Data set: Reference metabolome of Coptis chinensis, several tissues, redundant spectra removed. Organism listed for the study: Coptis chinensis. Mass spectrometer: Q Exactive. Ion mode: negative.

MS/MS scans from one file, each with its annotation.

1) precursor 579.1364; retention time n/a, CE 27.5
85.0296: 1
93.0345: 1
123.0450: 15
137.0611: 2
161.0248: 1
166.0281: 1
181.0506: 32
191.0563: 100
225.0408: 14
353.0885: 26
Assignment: Ion formula probably C26H27O15-. Confidence 0.80.
Fragment ions: 353.0885: C16H17O9- | 225.0408: C10H9O6- | 191.0563: C7H11O6- | 181.0506: C9H9O4- | 123.0450: C7H7O2-

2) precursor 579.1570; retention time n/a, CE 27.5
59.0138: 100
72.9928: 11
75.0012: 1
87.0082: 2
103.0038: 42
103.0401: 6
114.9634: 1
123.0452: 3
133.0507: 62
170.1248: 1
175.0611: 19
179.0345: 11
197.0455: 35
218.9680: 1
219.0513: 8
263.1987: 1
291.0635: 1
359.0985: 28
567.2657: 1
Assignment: Precursor ion composition C23H31O17-; no structure assigned.
Fragment ions: 359.0985: C15H19O10- | 219.0513: C8H11O7- | 197.0455: C9H9O5- | 179.0345: C9H7O4- | 175.0611: C7H11O5- | 133.0507: C5H9O4- | 103.0401: C4H7O3- | 103.0038: C3H3O4- | 72.9928: C2HO3- | 59.0138: C2H3O2-

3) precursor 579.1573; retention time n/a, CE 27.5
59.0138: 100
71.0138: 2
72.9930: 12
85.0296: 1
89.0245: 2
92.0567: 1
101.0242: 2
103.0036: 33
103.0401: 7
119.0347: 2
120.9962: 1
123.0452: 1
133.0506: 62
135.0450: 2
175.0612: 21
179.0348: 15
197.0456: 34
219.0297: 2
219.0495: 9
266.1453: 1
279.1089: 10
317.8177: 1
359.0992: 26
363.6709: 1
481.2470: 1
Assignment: Formula only (level 4): C23H32O17, [M-H]-.
Fragment ions: 359.0992: C15H19O10- | 279.1089: C11H19O8- | 197.0456: C9H9O5- | 179.0348: C9H7O4- | 175.0612: C7H11O5- | 133.0506: C5H9O4- | 103.0401: C4H7O3- | 103.0036: C3H3O4- | 72.9930: C2HO3- | 59.0138: C2H3O2-
